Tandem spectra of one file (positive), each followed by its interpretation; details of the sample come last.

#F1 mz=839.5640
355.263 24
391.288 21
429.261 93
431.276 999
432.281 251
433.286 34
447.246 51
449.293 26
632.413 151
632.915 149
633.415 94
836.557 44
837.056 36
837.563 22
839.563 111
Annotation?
Composition C48H80NaO10+; not identified further. Likely class: Steroids and steroid derivatives. Eluted at 324 s.
Peak assignments: 839.563: C48H80NaO10+ precursor; 431.276: C24H40NaO5+; 429.261: C24H38NaO5+

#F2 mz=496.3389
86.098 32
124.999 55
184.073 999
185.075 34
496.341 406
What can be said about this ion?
Composition C24H51NO7P+; not identified further. Eluted at 447 s.
Peak assignments: 496.341: C24H51NO7P+ precursor; 184.073: C5H15NO4P+; 124.999: C2H6O4P+

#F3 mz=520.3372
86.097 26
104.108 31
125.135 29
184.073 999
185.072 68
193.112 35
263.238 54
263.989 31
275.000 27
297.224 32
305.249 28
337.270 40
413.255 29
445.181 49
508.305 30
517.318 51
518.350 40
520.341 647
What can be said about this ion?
Lipid: LPC 18:2 (C26H50NO7P, [M+H]+). Double-bond position and branching are not determined. Eluted at 433 s.
Peak assignments: 520.341: C26H51NO7P+ precursor; 263.238: C18H31O+; 184.073: C5H15NO4P+

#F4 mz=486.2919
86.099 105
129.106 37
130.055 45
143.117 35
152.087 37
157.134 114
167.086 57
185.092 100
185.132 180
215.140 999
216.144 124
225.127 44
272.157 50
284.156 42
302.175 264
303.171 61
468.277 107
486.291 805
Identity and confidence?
Likely formula C22H39N5O7 ([M+H]+, ion C22H40N5O7+). Eluted at 153 s.
Peak assignments: 486.291: C22H40N5O7+ precursor; 284.156: C8H22N5O6+; 272.157: C7H22N5O6+; 225.127: C16H17O+; 215.140: C10H19N2O3+; 185.132: C14H17+; 185.092: C8H13N2O3+; 167.086: C13H11+; 157.134: C8H17N2O+
Structure candidates for C22H39N5O7 [M+H]+, most likely first: 0.09 CC(C)CC(N)C(=O)NC(C)C(=O)NC(CO)C(=O)N1CCCC1C(=O)NC(C(=O)O)C(C)C (in silico); 0.03 CC(C)CC(NC(=O)C(C)N)C(=O)NC(CO)C(=O)N1CCCC1C(=O)NC(C(=O)O)C(C)C (in silico); 0.88 none of these

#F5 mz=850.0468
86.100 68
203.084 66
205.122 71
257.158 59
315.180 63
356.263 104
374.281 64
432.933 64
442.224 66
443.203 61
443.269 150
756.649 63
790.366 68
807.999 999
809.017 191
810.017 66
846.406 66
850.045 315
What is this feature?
Unassigned. Eluted at 354 s.

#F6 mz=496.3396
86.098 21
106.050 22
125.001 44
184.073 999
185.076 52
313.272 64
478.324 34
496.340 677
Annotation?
Composition C24H51NO7P+; not identified further. Likely class: Glycerophospholipids. Eluted at 449 s.
Peak assignments: 496.340: C24H51NO7P+ precursor; 184.073: C5H15NO4P+; 125.001: C2H6O4P+

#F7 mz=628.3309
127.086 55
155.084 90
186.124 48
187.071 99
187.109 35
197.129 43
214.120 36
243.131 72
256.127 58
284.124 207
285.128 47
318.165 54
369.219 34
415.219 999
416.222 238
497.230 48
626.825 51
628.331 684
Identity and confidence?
Likely formula C27H45N7O10 ([M+H]+, ion C27H46N7O10+). Eluted at 159 s.
Peak assignments: 628.331: C27H46N7O10+ precursor; 415.219: C18H31N4O7+; 318.165: C13H24N3O6+; 284.124: C12H18N3O5+; 243.131: C6H19N4O6+; 197.129: C10H17N2O2+; 187.071: C7H11N2O4+; 186.124: C8H16N3O2+; 127.086: C6H11N2O+
Structure candidates for C27H45N7O10 [M+H]+, most likely first: 0.08 CCC(C)C(NC(=O)C(CCC(=O)O)NC(=O)CNC(=O)C1CCCN1C(=O)C(NC(=O)C(N)CC(N)=O)C(C)C)C(=O)O (in silico); 0.03 CC(C)CC(NC(=O)C(CCC(=O)O)NC(=O)CNC(=O)C1CCCN1C(=O)C(NC(=O)C(N)CC(N)=O)C(C)C)C(=O)O (in silico); 0.89 none of these

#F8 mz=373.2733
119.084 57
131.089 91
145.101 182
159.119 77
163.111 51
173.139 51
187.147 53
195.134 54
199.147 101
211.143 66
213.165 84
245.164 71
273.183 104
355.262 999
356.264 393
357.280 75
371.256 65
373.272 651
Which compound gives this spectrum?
Composition C24H37O3+; not identified further. Eluted at 394 s.
Peak assignments: 373.272: C24H37O3+ precursor; 355.262: C24H35O2+ (loss of H2O); 145.101: C11H13+

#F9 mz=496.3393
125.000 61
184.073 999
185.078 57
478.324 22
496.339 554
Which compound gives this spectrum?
Composition C24H51NO7P+; not identified further. Likely class: Glycerophospholipids. Eluted at 448 s.
Peak assignments: 496.339: C24H51NO7P+ precursor; 184.073: C5H15NO4P+; 125.000: C2H6O4P+

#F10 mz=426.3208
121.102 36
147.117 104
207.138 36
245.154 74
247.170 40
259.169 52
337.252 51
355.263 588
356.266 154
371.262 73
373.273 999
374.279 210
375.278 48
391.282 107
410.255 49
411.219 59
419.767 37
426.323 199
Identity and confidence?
[M+NH4]+ of C24H40O5: cholic acid, CC(CCC(=O)O)C1CCC2C3C(O)CC4CC(O)CCC4(C)C3CC(O)C12C, or an isomer much like it. Likely class: Steroids and steroid derivatives. Eluted at 342 s.
Peak assignments: 426.323: C24H44NO5+ precursor; 373.273: C24H37O3+ (loss of 2 H2O + NH3); 355.263: C24H35O2+ (loss of H9NO3); 337.252: C24H33O+ (loss of H11NO4); 147.117: C11H15+
Structure candidates for C24H40O5 [M+NH4]+, most likely first: 0.36 cholic acid, CC(CCC(=O)O)C1CCC2C3C(O)CC4CC(O)CCC4(C)C3CC(O)C12C; 0.16 Muricholic acid, CC(CCC(=O)O)C1CCC2C3C(O)C(O)C4CC(O)CCC4(C)C3CCC12C; 0.05 1,3,12-Trihydroxycholan-24-oic acid, CC(CCC(=O)O)C1CCC2C3CCC4CC(O)CC(O)C4(C)C3CC(O)C12C; 0.04 avicholic acid, CC(CCC(=O)O)C1C(O)CC2C3C(O)CC4CC(O)CCC4(C)C3CCC21C; 0.04 6a,12a-Dihydroxylithocholic acid, CC(CCC(=O)O)C1CCC2C3CC(O)C4CC(O)CCC4(C)C3CC(O)C12C; 0.35 none of these

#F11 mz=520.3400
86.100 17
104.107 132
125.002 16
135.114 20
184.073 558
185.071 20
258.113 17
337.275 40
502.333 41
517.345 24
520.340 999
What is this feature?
Fragments are those of a lysophosphatidylcholine. Mass fits LPC 18:2, C26H50NO7P, as [M+H]+. Eluted at 440 s.
Peak assignments: 520.340: C26H51NO7P+ precursor; 184.073: C5H15NO4P+; 104.107: C5H14NO+

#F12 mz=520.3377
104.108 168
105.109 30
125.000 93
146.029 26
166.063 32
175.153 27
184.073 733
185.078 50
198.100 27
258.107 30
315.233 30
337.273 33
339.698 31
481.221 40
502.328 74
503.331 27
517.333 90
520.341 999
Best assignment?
Lipid: LPC 18:2 (C26H50NO7P, [M+H]+). Eluted at 442 s.
Peak assignments: 520.341: C26H51NO7P+ precursor; 502.328: C26H49NO6P+ (loss of H2O); 337.273: C21H37O3+; 184.073: C5H15NO4P+; 166.063: C5H13NO3P+; 125.000: C2H6O4P+; 104.108: C5H14NO+

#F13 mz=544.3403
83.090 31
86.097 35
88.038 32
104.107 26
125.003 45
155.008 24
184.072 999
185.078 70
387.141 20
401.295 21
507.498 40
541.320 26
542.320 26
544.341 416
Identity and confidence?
LPC 20:4, C28H50NO7P, [M+H]+; lysophosphatidylcholine by its class-specific fragments. Eluted at 435 s.
Peak assignments: 544.341: C28H51NO7P+ precursor; 184.072: C5H15NO4P+

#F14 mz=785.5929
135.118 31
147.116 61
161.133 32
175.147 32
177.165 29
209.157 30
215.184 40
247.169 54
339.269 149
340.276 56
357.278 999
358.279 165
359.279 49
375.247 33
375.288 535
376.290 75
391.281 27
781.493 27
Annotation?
Composition C48H81O8+; not identified further. Likely class: Steroids and steroid derivatives. Eluted at 377 s.
Peak assignments: 375.288: C24H39O3+; 359.279: C20H39O5+; 357.278: C24H37O2+; 339.269: C24H35O+; 247.169: C16H23O2+; 147.116: C11H15+

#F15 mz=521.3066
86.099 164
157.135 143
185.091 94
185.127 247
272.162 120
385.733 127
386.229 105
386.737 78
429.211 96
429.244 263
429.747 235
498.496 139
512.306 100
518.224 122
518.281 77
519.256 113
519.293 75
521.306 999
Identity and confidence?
No annotation. Eluted at 169 s.

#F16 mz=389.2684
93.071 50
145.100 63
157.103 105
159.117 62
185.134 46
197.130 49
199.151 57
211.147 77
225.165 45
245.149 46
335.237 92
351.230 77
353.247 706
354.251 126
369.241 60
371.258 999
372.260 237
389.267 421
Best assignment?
Composition C24H37O4+; not identified further. Likely class: Steroids and steroid derivatives. Eluted at 262 s.
Peak assignments: 389.267: C24H37O4+ precursor; 371.258: C24H35O3+ (loss of H2O); 353.247: C24H33O2+ (loss of 2 H2O); 335.237: C24H31O+ (loss of 3 H2O); 225.165: C17H21+; 159.117: C12H15+
Structure candidates, most likely first: 0.04 3beta-Hydroxy-11-oxo-5beta-chol-8-en-24-oic Acid, CC(CCC(=O)O)C1CCC2C3=C(C(=O)CC21C)C1(C)CCC(O)CC1CC3 as [M+H]+; 0.04 3,12-Diketocholanic acid, CC(CCC(=O)O)C1CCC2C3CCC4CC(=O)CCC4(C)C3CC(=O)C12C as [M+H]+; 0.03 3beta,7alpha,12alpha-Trihydroxychol-5-en-24-oic Acid, CC(CCC(=O)O)C1CCC2C3C(O)C=C4CC(O)CCC4(C)C3CC(O)C12C as [M+H-H2O]+; 0.89 none of these

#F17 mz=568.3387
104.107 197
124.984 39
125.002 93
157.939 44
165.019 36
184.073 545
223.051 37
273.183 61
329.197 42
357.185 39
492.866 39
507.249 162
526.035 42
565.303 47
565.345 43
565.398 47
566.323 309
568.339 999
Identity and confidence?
[M+H]+ of LPC 22:6, C30H50NO7P (rule-based lipid annotation). The chain is known only by its carbons and double bonds. Eluted at 442 s.
Peak assignments: 568.339: C30H51NO7P+ precursor; 223.051: C11H12O3P+; 184.073: C5H15NO4P+; 165.019: C8H5O4+; 104.107: C5H14NO+

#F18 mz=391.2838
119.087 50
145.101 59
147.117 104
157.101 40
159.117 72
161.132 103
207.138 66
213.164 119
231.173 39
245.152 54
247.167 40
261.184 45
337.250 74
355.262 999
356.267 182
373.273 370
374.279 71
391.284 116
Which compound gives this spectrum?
Composition C24H39O4+; not identified further. Likely class: Steroids and steroid derivatives. Eluted at 345 s.
Peak assignments: 391.284: C24H39O4+ precursor; 373.273: C24H37O3+ (loss of H2O); 355.262: C24H35O2+ (loss of 2 H2O); 261.184: C17H25O2+; 213.164: C16H21+; 207.138: C13H19O2+; 161.132: C12H17+; 159.117: C12H15+; 157.101: C12H13+; 147.117: C11H15+; 145.101: C11H13+

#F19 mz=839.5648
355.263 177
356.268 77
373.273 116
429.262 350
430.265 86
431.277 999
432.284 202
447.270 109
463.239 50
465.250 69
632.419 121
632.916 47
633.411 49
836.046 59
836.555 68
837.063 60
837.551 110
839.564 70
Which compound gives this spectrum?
Composition C48H80NaO10+; not identified further. Likely class: Steroids and steroid derivatives. Eluted at 315 s.
Peak assignments: 839.564: C48H80NaO10+ precursor; 633.411: C38H58NaO6+; 465.250: C25H37O8+; 432.284: C24H41NaO5+•; 431.277: C24H40NaO5+; 429.262: C24H38NaO5+; 373.273: C24H37O3+; 355.263: C24H35O2+

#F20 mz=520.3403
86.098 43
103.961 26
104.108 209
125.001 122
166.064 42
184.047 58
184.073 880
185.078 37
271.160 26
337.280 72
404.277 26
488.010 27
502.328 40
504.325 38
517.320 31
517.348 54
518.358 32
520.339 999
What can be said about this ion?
Level 3: LPC 18:2 | C26H50NO7P | [M+H]+. Eluted at 439 s.
Peak assignments: 520.339: C26H51NO7P+ precursor; 502.328: C26H49NO6P+ (loss of H2O); 184.073: C5H15NO4P+

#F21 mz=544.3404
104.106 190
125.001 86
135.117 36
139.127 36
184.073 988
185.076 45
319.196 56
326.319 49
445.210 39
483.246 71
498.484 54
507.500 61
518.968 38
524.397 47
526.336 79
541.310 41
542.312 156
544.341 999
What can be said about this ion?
[M+H]+ of LPC 20:4, C28H50NO7P (rule-based lipid annotation). Eluted at 445 s.
Peak assignments: 544.341: C28H51NO7P+ precursor; 184.073: C5H15NO4P+

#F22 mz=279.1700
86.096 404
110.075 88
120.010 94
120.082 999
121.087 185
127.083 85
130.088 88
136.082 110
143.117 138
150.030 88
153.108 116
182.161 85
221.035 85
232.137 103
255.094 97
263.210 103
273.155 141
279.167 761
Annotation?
No confident match or formula. Eluted at 158 s.

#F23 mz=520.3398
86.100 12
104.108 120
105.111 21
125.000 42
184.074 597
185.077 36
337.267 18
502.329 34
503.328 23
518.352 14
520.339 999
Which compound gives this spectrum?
[M+H]+ of LPC 18:2, C26H50NO7P (rule-based lipid annotation). The chain is known only by its carbons and double bonds. Eluted at 441 s.
Peak assignments: 520.339: C26H51NO7P+ precursor; 502.329: C26H49NO6P+ (loss of H2O); 184.074: C5H15NO4P+; 125.000: C2H6O4P+

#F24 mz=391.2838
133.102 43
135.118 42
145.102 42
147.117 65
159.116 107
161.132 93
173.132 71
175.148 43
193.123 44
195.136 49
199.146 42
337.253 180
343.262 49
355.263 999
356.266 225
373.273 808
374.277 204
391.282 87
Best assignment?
Composition C24H39O4+; not identified further. Likely class: Steroids and steroid derivatives. Eluted at 309 s.
Peak assignments: 391.282: C24H39O4+ precursor; 373.273: C24H37O3+ (loss of H2O); 355.263: C24H35O2+ (loss of 2 H2O); 343.262: C23H35O2+ (loss of CH4O2); 337.253: C24H33O+ (loss of 3 H2O); 193.123: C12H17O2+; 175.148: C13H19+; 173.132: C13H17+; 161.132: C12H17+; 159.116: C12H15+; 147.117: C11H15+; 145.102: C11H13+; 135.118: C10H15+; 133.102: C10H13+

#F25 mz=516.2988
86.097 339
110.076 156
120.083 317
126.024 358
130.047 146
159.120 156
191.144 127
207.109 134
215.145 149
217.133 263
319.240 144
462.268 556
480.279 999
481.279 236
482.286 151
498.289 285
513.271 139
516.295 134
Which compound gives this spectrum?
Composition C26H46NO7S+; not identified further. Likely class: Steroids and steroid derivatives. Eluted at 243 s.
Peak assignments: 516.295: C26H46NO7S+ precursor; 498.289: C26H44NO6S+ (loss of H2O); 480.279: C26H42NO5S+ (loss of 2 H2O); 462.268: C26H40NO4S+ (loss of 3 H2O); 207.109: C12H17NS+•; 191.144: C13H19O+; 159.120: C9H19S+; 86.097: C5H12N+
Structure candidates for C26H45NO7S [M+H]+, most likely first: 0.06 taurohyocholic acid, CC(CCC(=O)NCCS(=O)(=O)O)C1CCC2C3C(O)C(O)C4CC(O)CCC4(C)C3CCC12C; 0.04 CC(CCC(=O)NCCS(=O)(=O)O)C1CCC2C3(O)CCC4CC(O)CCC4(C)C3CC(O)C12C; 0.90 none of these

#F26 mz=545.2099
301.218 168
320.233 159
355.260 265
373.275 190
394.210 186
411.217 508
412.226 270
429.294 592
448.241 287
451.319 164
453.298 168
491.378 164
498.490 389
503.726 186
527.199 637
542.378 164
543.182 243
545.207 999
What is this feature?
Unassigned. Eluted at 296 s.

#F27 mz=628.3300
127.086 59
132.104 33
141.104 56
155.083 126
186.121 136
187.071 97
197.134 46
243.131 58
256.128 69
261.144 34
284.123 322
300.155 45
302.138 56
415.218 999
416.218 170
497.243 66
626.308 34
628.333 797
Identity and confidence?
Likely formula C27H45N7O10 ([M+H]+, ion C27H46N7O10+). Eluted at 156 s.
Peak assignments: 628.333: C27H46N7O10+ precursor; 416.218: C22H30N3O5+; 302.138: C17H20NO4+; 300.155: C13H22N3O5+; 284.123: C12H18N3O5+; 187.071: C7H11N2O4+; 127.086: C6H11N2O+
Structure candidates for C27H45N7O10 [M+H]+, most likely first: 0.08 CCC(C)C(NC(=O)C(CCC(=O)O)NC(=O)CNC(=O)C1CCCN1C(=O)C(NC(=O)C(N)CC(N)=O)C(C)C)C(=O)O (in silico); 0.03 CC(C)CC(NC(=O)C(CCC(=O)O)NC(=O)CNC(=O)C1CCCN1C(=O)C(NC(=O)C(N)CC(N)=O)C(C)C)C(=O)O (in silico); 0.89 none of these

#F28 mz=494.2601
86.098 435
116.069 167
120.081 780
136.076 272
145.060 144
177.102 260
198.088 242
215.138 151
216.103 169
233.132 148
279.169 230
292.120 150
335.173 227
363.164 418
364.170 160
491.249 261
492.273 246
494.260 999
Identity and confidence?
Composition C23H36N5O7+; not identified further. Eluted at 184 s.
Peak assignments: 494.260: C23H36N5O7+ precursor; 335.173: C18H25NO5+•; 279.169: C13H21N5O2+•; 233.132: C18H17+; 216.103: C13H14NO2+; 198.088: C8H12N3O3+; 177.102: C10H13N2O+; 136.076: C8H10NO+; 120.081: C8H10N+

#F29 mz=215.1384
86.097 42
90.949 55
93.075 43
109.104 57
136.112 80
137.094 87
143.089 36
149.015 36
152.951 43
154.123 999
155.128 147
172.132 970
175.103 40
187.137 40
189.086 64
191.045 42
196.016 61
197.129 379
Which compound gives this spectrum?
Likely formula C10H18N2O3 ([M+H]+, ion C10H19N2O3+). Eluted at 163 s.
Peak assignments: 197.129: C10H17N2O2+ (loss of H2O); 172.132: C9H18NO2+ (loss of HNCO); 154.123: C9H16NO+ (loss of CH3NO2); 136.112: C9H14N+ (loss of CH5NO3); 86.097: C5H12N+
Structure candidates for C10H18N2O3 [M+H]+, most likely first: 0.38 Dethiobiotin, CC1NC(=O)NC1CCCCCC(=O)O; 0.16 2-[1-[(carbamoylamino)methyl]cyclohexyl]acetic acid, NC(=O)NCC1(CC(=O)O)CCCCC1; 0.46 none of these

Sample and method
Organism: Mus musculus
Instrument: maXis
Health: Colon, NASH, obese
Strain: C57Bl/6
Time: 11 months
Antibiotics: none
Material: feces
Method: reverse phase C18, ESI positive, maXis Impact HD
Treatment: high-fat diet
Extract: ethanol-water (9:1)
Study: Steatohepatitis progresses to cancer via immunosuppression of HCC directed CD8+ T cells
